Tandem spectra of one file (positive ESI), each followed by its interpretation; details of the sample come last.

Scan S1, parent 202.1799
- VERY STRONG (above 50% of base peak): 174.1851 [C10H24NO+ (loss of CO)]
- STRONG (20-50%): 158.0247 184.1694 [C11H22NO+ (loss of H2O)] 202.1799 [C11H24NO2+ precursor]
- MEDIUM (5-20%): 57.0703 [C4H9+] 62.0604 [C2H8NO+] 71.0857 [C5H11+] 72.0446 [C3H6NO+] 156.1746 [C10H22N+ (loss of CH2O2)] 159.0244 159.0909 167.0299
- WEAK (below 5%): 175.1885
-> Ion C11H24NO2+, likely [M+H]+ of C11H23NO2; structure open. (p = 0.97). It comes off at 4.6 min.
Candidates for C11H23NO2 [M+H]+, with the chance of each: CCCCCCCCN(C=O)CCO (in silico) (19%); not listed (81%)

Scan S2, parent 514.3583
- VERY STRONG (above 50% of base peak): 59.0496 [C3H7O+] 131.0702 [C6H11O3+]
- STRONG (20-50%): 89.0597 [C4H9O2+]
- MEDIUM (5-20%): 73.0286 [C3H5O2+] 87.0440 [C4H7O2+] 103.0753 [C5H11O2+] 115.0752 [C6H11O2+] 117.0908 [C6H13O2+] 133.0857 143.1066 [C8H15O2+] 171.1379 [C10H19O2+] 175.1330 [C9H19O3+]
- WEAK (below 5%): 67.0545 [C5H7+] 81.0700 [C6H9+] 189.1118 [C9H17O4+] 447.3466
-> Ion C24H52NO10+, likely [M+NH4]+ of C24H48O10; structure open. (p = 0.93). It comes off at 4.6 min.
Candidates for C24H48O10 [M+NH4]+, with the chance of each: CC(O)COC(C)COC(C)COC(C)C(=O)OC(C)COC(C)COC(C)COC(C)CO (6%); CC(O)COC(C)COC(C)COC(C)COC(C)COC(C)COC(C)COC(C)C(=O)O (in silico) (5%); CC(O)COC(C)COC(C)COC(C)COC(C)COC(C)COC(C)COCCC(=O)O (4%); not listed (85%)

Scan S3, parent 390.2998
- VERY STRONG (above 50% of base peak): 133.1011 147.1168 [C11H15+] 149.0233 [C8H5O3+] 175.1117 [C12H15O+] 193.1222 [C12H17O2+] 309.2567 [C23H33+ (loss of CH7NO3)] 355.2634 [C24H35O2+ (loss of H2O + NH3)] 390.3017 [C24H40NO3+ precursor]
- STRONG (20-50%): 81.0700 [C6H9+] 87.0441 [C4H7O2+] 93.0698 [C7H9+] 95.0855 [C7H11+] 105.0699 [C8H9+] 107.0855 [C8H11+] 119.0854 [C9H11+] 145.1011 [C11H13+] 227.1433 245.1539 [C16H21O2+] 253.1427 313.1633 337.2521 [C24H33O+ (loss of 2 H2O + NH3)] 372.2910 [C24H38NO2+ (loss of H2O)]
- MEDIUM (5-20%): 71.0858 [C5H11+] 125.0960 [C8H13O+] 131.0854 [C10H11+] 157.1012 [C12H13+] 168.1019 [C9H14NO2+] 211.1321 [C12H19O3+]
-> Composition C24H40NO3+; not identified further. (p = 0.96). It comes off at 4.6 min.

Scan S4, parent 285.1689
- VERY STRONG (above 50% of base peak): 107.0855 [C8H11+] 147.1168 [C11H15+]
- STRONG (20-50%): 105.0699 [C8H9+] 133.0647 [C9H9O+] 165.1274 [C11H17O+]
- MEDIUM (5-20%): 67.0545 [C5H7+] 79.0544 [C6H7+] 81.0700 [C6H9+] 91.0542 [C7H7+] 93.0699 [C7H9+] 95.0855 [C7H11+] 119.0855 [C9H11+] 121.1011 [C9H13+] 123.0805 [C8H11O+] 123.1167 [C9H15+] 134.0680 225.1485 [C13H21O3+ (loss of C2H4O2)] 232.1487 244.9359 262.1590
- WEAK (below 5%): 55.0547 [C4H7+] 109.0648 [C7H9O+] 139.0752 [C8H11O2+] 225.0434 258.1374 262.9460
-> Ion C15H25O5+, likely [M+H]+ of C15H24O5; structure open. (p = 0.93). It comes off at 4.6 min.

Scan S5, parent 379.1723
- VERY STRONG (above 50% of base peak): 319.1513 [C16H24NaO5+ (loss of C2H4O2)] 379.1726 [C18H28NaO7+ precursor]
- MEDIUM (5-20%): 81.0700 [C6H9+] 93.0699 [C7H9+] 119.0855 [C9H11+] 121.1011 [C9H13+] 135.1167 [C10H15+] 259.1302 [C14H20NaO3+]
- WEAK (below 5%): 67.0545 [C5H7+] 79.0544 [C6H7+] 91.0542 [C7H7+] 95.0856 [C7H11+] 105.0699 [C8H9+] 107.0855 [C8H11+] 117.0699 [C9H9+] 122.1047 123.1167 [C9H15+] 133.1010 151.1120 [C10H15O+] 159.1169 [C12H15+] 163.1116 [C11H15O+] 163.1481 [C12H19+] 177.1273 [C12H17O+] 181.1225 [C11H17O2+] 320.1553 360.2722
-> Ion C18H28NaO7+, likely [M+Na]+ of C18H28O7; structure open. (p = 0.99). It comes off at 4.6 min.

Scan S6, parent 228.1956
- VERY STRONG (above 50% of base peak): 95.0855 [C7H11+] 109.1012 [C8H13+] 175.1481 [C13H19+ (loss of 2 H2O + NH3)]
- STRONG (20-50%): 67.0545 [C5H7+] 69.0702 [C5H9+] 81.0700 [C6H9+] 83.0856 [C6H11+] 97.1012 [C7H13+] 133.1011 193.1586 [C13H21O+ (loss of H2O + NH3)]
- MEDIUM (5-20%): 55.0547 [C4H7+] 79.0543 [C6H7+] 85.0649 [C5H9O+] 91.0542 [C7H7+] 93.0699 [C7H9+] 97.0648 [C6H9O+] 105.0699 [C8H9+] 107.0855 [C8H11+] 111.0804 [C7H11O+] 119.0855 [C9H11+] 123.1167 [C9H15+] 135.1167 [C10H15+ (loss of C3H11NO2)] 137.0961 147.1168 [C11H15+ (loss of C2H11NO2)] 149.1325 [C11H17+ (loss of C2H9NO2)] 151.1482 [C11H19+ (loss of C2H7NO2)] 211.1693 [C13H23O2+ (loss of NH3)] 228.1960 [C13H26NO2+ precursor]
-> Composition C13H26NO2+; not identified further. (p = 1.00). It comes off at 4.7 min.

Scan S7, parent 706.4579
- VERY STRONG (above 50% of base peak): 143.1067 [C8H15O2+]
- STRONG (20-50%): 89.0597 [C4H9O2+]
- MEDIUM (5-20%): 133.0859
-> Ion C32H68NO15+, likely [M+NH4]+ of C32H64O15; structure open. (p = 0.99). It comes off at 4.7 min.
Candidates for C32H64O15 [M+NH4]+, with the chance of each: CCCCCC(=O)OCCOCCOCCOCCOCCOCCOCCOCCOCCOCCOCCOCCOCCO (in silico) (18%); not listed (82%)

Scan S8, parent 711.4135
- VERY STRONG (above 50% of base peak): 81.0336 [C5H5O+] 89.0597 [C4H9O2+] 711.4141 [C32H64NaO15+ precursor]
- STRONG (20-50%): 79.0544 [C6H7+] 81.0698 [C6H9+] 83.0492 [C5H7O+] 87.0441 [C4H7O2+] 91.0541 [C7H7+] 93.0699 [C7H9+] 95.0491 [C6H7O+] 95.0856 [C7H11+] 105.0697 [C8H9+] 107.0853 [C8H11+] 131.0856 [C10H11+] 133.0859
- MEDIUM (5-20%): 55.0548 [C4H7+] 67.0547 [C5H7+] 71.0493 [C4H7O+] 97.0649 [C6H9O+] 107.0492 [C7H7O+] 109.0648 [C7H9O+] 117.0701 [C9H9+] 119.0856 [C9H11+] 123.0804 [C8H11O+] 129.0697 [C10H9+] 133.1012 157.1013 [C12H13+] 177.1125 [C8H17O4+]
-> Ion C32H64NaO15+, likely [M+Na]+ of C32H64O15; structure open. Another ion of the same compound would help confirm this. (p = 0.92). It comes off at 4.7 min.

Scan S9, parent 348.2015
- VERY STRONG (above 50% of base peak): 151.1118 [C10H15O+]
- STRONG (20-50%): 93.0699 [C7H9+] 133.1011 211.1328 [C12H19O3+]
- MEDIUM (5-20%): 69.0702 [C5H9+] 71.0494 [C4H7O+] 79.0544 [C6H7+] 81.0700 [C6H9+] 95.0492 [C6H7O+] 95.0854 [C7H11+] 105.0699 [C8H9+] 107.0855 [C8H11+] 109.0648 [C7H9O+] 109.1011 [C8H13+] 123.1167 [C9H15+] 169.1223 [C10H17O2+] 271.1536 [C14H23O5+ (loss of C2H7NO2)]
- WEAK (below 5%): 67.0545 [C5H7+] 83.0492 [C5H7O+] 152.1151
-> Ion C16H30NO7+, likely [M+NH4]+ of C16H26O7; structure open. (p = 0.97). It comes off at 4.7 min.

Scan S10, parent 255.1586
- VERY STRONG (above 50% of base peak): 195.1378 [C12H19O2+ (loss of C2H4O2)]
- MEDIUM (5-20%): 57.0703 [C4H9+] 95.0854 [C7H11+] 109.1011 [C8H13+] 137.0960 [C9H13O+] 139.0753 [C8H11O2+] 149.1324 [C11H17+] 151.1481 [C11H19+] 167.1430 [C11H19O+ (loss of C3H4O3)] 196.1411 255.1587 [C14H23O4+ precursor]
- WEAK (below 5%): 125.0960 [C8H13O+] 135.0803 [C9H11O+]
-> Composition C14H23O4+; not identified further. (p = 0.99). It comes off at 4.7 min.

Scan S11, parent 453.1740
- VERY STRONG (above 50% of base peak): 131.0854 [C10H11+] 149.0960 [C10H13O+] 393.1507 [C18H26NaO8+ (loss of C2H4O2)] 453.1725 [C20H30NaO10+ precursor]
- STRONG (20-50%): 91.0542 [C7H7+] 333.1309 [C16H22NaO6+]
- MEDIUM (5-20%): 67.0545 [C5H7+] 79.0543 [C6H7+] 81.0700 [C6H9+] 87.0441 [C4H7O2+] 89.0597 [C4H9O2+] 93.0698 [C7H9+] 95.0493 [C6H7O+] 95.0854 [C7H11+] 105.0698 [C8H9+] 107.0490 [C7H7O+] 107.0855 [C8H11+] 109.1013 [C8H13+] 121.1010 [C9H13+] 129.0696 [C10H9+] 133.0647 [C9H9O+] 145.1013 [C11H13+] 167.1067 [C10H15O2+] 209.1171 [C12H17O3+] 273.1094 [C14H18NaO4+] 363.2679 381.2787 394.1558
-> Ion C20H30NaO10+, likely [M+Na]+ of C20H30O10; structure open. Likely class: Carboxylic acids and derivatives. (p = 0.93). It comes off at 4.7 min.
Candidates for C20H30O10 [M+Na]+, with the chance of each: CC(=O)OC(C)CC(CC(CC1CC(OC(C)=O)CC(=O)O1)OC(C)=O)OC(C)=O (24%); CC(=O)OCC1C(COC(C)=O)C(COC(C)=O)C(COC(C)=O)C1COC(C)=O (8%); not listed (68%)

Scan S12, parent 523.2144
- VERY STRONG (above 50% of base peak): 117.0698 [C9H9+] 463.1936 [C22H32NaO9+ (loss of C2H4O2)] 523.2141 [C24H36NaO11+ precursor]
- STRONG (20-50%): 143.0854 [C11H11+] 201.1273 [C14H17O+] 403.1725 [C20H28NaO7+]
- MEDIUM (5-20%): 71.0494 [C4H7O+] 79.0544 [C6H7+] 81.0699 [C6H9+] 89.0597 [C4H9O2+] 91.0541 [C7H7+] 93.0698 [C7H9+] 95.0491 [C6H7O+] 105.0698 [C8H9+] 119.0855 [C9H11+] 121.0647 [C8H9O+] 129.0698 [C10H9+] 131.0854 [C10H11+] 133.0859 145.1011 [C11H13+] 155.0854 [C12H11+] 157.1011 [C12H13+] 159.1169 [C12H15+] 183.1166 [C14H15+] 205.1224 [C13H17O2+] 223.1096 [C14H16NaO+] 283.1297 [C16H20NaO3+] 343.1519 [C18H24NaO5+]
-> Ion C24H36NaO11+, likely [M+Na]+ of C24H36O11; structure open. (p = 0.97). It comes off at 4.7 min.

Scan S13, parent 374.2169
- VERY STRONG (above 50% of base peak): 159.1168 [C12H15+] 177.1273 [C12H17O+]
- STRONG (20-50%): 93.0699 [C7H9+] 119.0855 [C9H11+] 133.1010 135.1167 [C10H15+] 237.1485 [C14H21O3+] 297.1689 [C16H25O5+ (loss of C2H7NO2)]
- MEDIUM (5-20%): 67.0546 [C5H7+] 79.0544 [C6H7+] 81.0700 [C6H9+] 85.0648 [C5H9O+] 91.0542 [C7H7+] 95.0491 [C6H7O+] 95.0854 [C7H11+] 97.0647 [C6H9O+] 105.0698 [C8H9+] 107.0855 [C8H11+] 117.0698 [C9H9+] 121.0648 [C8H9O+] 121.1011 [C9H13+] 131.0854 [C10H11+] 135.0806 [C9H11O+] 149.0963 [C10H13O+] 149.1326 [C11H17+] 178.1308 195.1376 [C12H19O2+] 219.1382
-> Ion C18H32NO7+, likely [M+NH4]+ of C18H28O7; structure open. (p = 0.99). It comes off at 4.7 min.

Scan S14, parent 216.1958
- VERY STRONG (above 50% of base peak): 174.1852 [C10H24NO+ (loss of C2H2O)]
- STRONG (20-50%): 216.1959 [C12H26NO2+ precursor]
- MEDIUM (5-20%): 87.0441 [C4H7O2+] 156.1747 [C10H22N+ (loss of C2H4O2)] 198.1850 [C12H24NO+ (loss of H2O)]
- WEAK (below 5%): 175.1886
-> Composition C12H26NO2+; not identified further. (p = 1.00). It comes off at 4.7 min.

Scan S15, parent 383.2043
- VERY STRONG (above 50% of base peak): 121.1011 [C9H13+] 323.1458 [C15H24NaO6+ (loss of C3H8O)] 383.2051 [C18H32NaO7+ precursor]
- STRONG (20-50%): 93.0699 [C7H9+] 323.1827 [C16H28NaO5+ (loss of C2H4O2)]
- MEDIUM (5-20%): 67.0546 [C5H7+] 71.0493 [C4H7O+] 79.0544 [C6H7+] 81.0700 [C6H9+] 85.0648 [C5H9O+] 95.0854 [C7H11+] 99.0804 [C6H11O+] 107.0854 [C8H11+] 163.1479 [C12H19+] 181.1588 [C12H21O+] 263.1250 [C13H20NaO4+] 263.1614 [C14H24NaO3+]
- WEAK (below 5%): 55.0547 [C4H7+] 83.0857 [C6H11+] 89.0596 [C4H9O2+] 97.0647 [C6H9O+] 109.1011 [C8H13+] 133.0853 143.1066 [C8H15O2+] 203.1407 [C12H20NaO+] 322.1693 324.1491 324.1864
-> Ion C18H32NaO7+, likely [M+Na]+ of C18H32O7; structure open. (p = 0.97). It comes off at 4.7 min.

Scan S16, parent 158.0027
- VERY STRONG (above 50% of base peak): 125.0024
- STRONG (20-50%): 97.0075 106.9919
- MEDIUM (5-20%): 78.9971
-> Unknown. It comes off at 4.8 min.

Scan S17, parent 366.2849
- VERY STRONG (above 50% of base peak): 57.0339 [C3H5O+]
- STRONG (20-50%): 59.0496 [C3H7O+] 157.1224 [C9H17O2+]
- MEDIUM (5-20%): 79.0543 [C6H7+] 81.0700 [C6H9+] 93.0698 [C7H9+] 99.0803 [C6H11O+] 115.0753 [C6H11O2+] 117.0910 [C6H13O2+] 121.0648 [C8H9O+] 165.1273 [C11H17O+] 225.1848 305.1355 307.1149 307.1516 349.2585 [C18H37O6+ (loss of NH3)]
- WEAK (below 5%): 101.0961 [C6H13O+] 247.1303
-> Ion C18H40NO6+, likely [M+NH4]+ of C18H36O6; structure open. (p = 0.91). It comes off at 4.8 min.
Candidates for C18H36O6 [M+NH4]+, with the chance of each: 1,5,9,13,17,21-hexaoxacyclotetracosane, C1COCCCOCCCOCCCOCCCOCCCOC1 (8%); CC1COC(C)COC(C)COC(C)COC(C)COC(C)CO1 (6%); C=CCOCC(C)OCC(C)OCC(C)OCC(C)OCC(C)O (4%); not listed (82%)

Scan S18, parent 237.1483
- VERY STRONG (above 50% of base peak): 91.0539 [C7H7+] 93.0699 [C7H9+] 95.0491 [C6H7O+] 95.0854 [C7H11+] 107.0855 [C8H11+] 117.0698 [C9H9+] 119.0855 [C9H11+] 121.0647 [C8H9O+] 133.1011 159.1169 [C12H15+ (loss of C2H6O3)] 177.1274 [C12H17O+ (loss of C2H4O2)]
- STRONG (20-50%): 55.0547 [C4H7+] 67.0545 [C5H7+] 69.0701 [C5H9+] 71.0494 [C4H7O+] 79.0543 [C6H7+] 81.0700 [C6H9+] 97.0647 [C6H9O+] 98.9753 105.0698 [C8H9+] 116.9860 131.0855 [C10H11+] 134.9964 135.0804 [C9H11O+] 135.1166 [C10H15+] 213.9222 237.1467 [C14H21O3+ precursor]
- MEDIUM (5-20%): 111.0805 [C7H11O+]
-> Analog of Jasmonic acid (CCC=CCC1C(=O)CCC1CC(=O)O); mass difference +26.0157, +C2H2. That gives C14H20O3 ([M+H]+). The link is tentative. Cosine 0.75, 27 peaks. Possibly an in-source product of S13. It comes off at 4.8 min.

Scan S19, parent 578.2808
- VERY STRONG (above 50% of base peak): 95.0491 [C6H7O+] 143.0855 [C11H11+] 201.1273 [C14H17O+]
- STRONG (20-50%): 89.0597 [C4H9O2+] 117.0699 [C9H9+] 133.0859 159.1169 [C12H15+] 183.1167 [C14H15+] 261.1486 [C16H21O3+]
- MEDIUM (5-20%): 67.0545 [C5H7+] 71.0494 [C4H7O+] 73.0286 [C3H5O2+] 79.0544 [C6H7+] 81.0700 [C6H9+] 83.0493 [C5H7O+] 87.0441 [C4H7O2+] 91.0543 [C7H7+] 93.0698 [C7H9+] 105.0699 [C8H9+] 119.0856 [C9H11+] 121.0648 [C8H9O+] 129.0697 [C10H9+] 131.0855 [C10H11+] 147.0806 [C10H11O+] 155.0857 [C12H11+] 157.1011 [C12H13+] 177.1120 [C8H17O4+] 321.1696 [C18H25O5+]
-> Ion C26H44NO13+, likely [M+NH4]+ of C26H40O13; structure open. (p = 0.99). It comes off at 4.8 min.

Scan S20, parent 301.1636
- VERY STRONG (above 50% of base peak): 79.0543 [C6H7+] 93.0698 [C7H9+] 121.1011 [C9H13+]
- MEDIUM (5-20%): 55.0547 [C4H7+] 122.1044
-> Ion C15H25O6+, likely [M+H]+ of C15H24O6; structure open. (p = 0.90). It comes off at 4.8 min.

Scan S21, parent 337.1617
- VERY STRONG (above 50% of base peak): 337.1617 [C16H26NaO6+ precursor]
- STRONG (20-50%): 143.1066 [C8H15O2+] 277.1404 [C14H22NaO4+ (loss of C2H4O2)]
- MEDIUM (5-20%): 171.1382 [C10H19O2+]
- WEAK (below 5%): 55.0547 [C4H7+] 67.0545 [C5H7+] 69.0701 [C5H9+] 79.0543 [C6H7+] 81.0700 [C6H9+] 83.0856 [C6H11+] 93.0698 [C7H9+] 95.0854 [C7H11+] 98.9755 105.0699 [C8H9+] 107.0853 [C8H11+] 109.1010 [C8H13+] 116.9857 121.1009 [C9H13+] 131.0856 [C10H11+] 134.9965 135.1165 [C10H15+] 149.1324 [C11H17+] 195.1382 [C12H19O2+] 217.1198 [C12H18NaO2+] 278.1439 301.2152 314.9262 319.2238
-> Ion C16H26NaO6+, likely [M+Na]+ of C16H26O6; structure open. (p = 0.91). It comes off at 4.9 min.

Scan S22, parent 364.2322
- VERY STRONG (above 50% of base peak): 149.1325 [C11H17+] 241.1797 [C14H25O3+]
- STRONG (20-50%): 81.0700 [C6H9+] 93.0699 [C7H9+] 95.0854 [C7H11+] 107.0855 [C8H11+] 121.1011 [C9H13+] 123.1168 [C9H15+] 167.1433 [C11H19O+]
- MEDIUM (5-20%): 55.0547 [C4H7+] 57.0339 [C3H5O+] 57.0703 [C4H9+] 67.0545 [C5H7+] 69.0701 [C5H9+] 79.0544 [C6H7+] 83.0493 [C5H7O+] 83.0856 [C6H11+] 85.0649 [C5H9O+] 97.1011 [C7H13+] 109.1012 [C8H13+] 111.0804 [C7H11O+] 165.1274 [C11H17O+] 166.1309 171.1380 [C10H19O2+] 227.1641 [C13H23O3+] 287.1847 [C15H27O5+ (loss of C2H7NO2)] 301.1318 319.1425
-> Ion C17H34NO7+, likely [M+NH4]+ of C17H30O7; structure open. (p = 0.98). It comes off at 4.9 min.

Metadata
Organism or sample type: Homo sapiens
Instrument: Q Exactive
Study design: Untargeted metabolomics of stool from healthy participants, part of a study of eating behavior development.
Extract: ethanol-water (9:1)
Clinical group: healthy
Method: C18 RP-UHPLC, Q Exactive, positive mode
Material: stool
Title: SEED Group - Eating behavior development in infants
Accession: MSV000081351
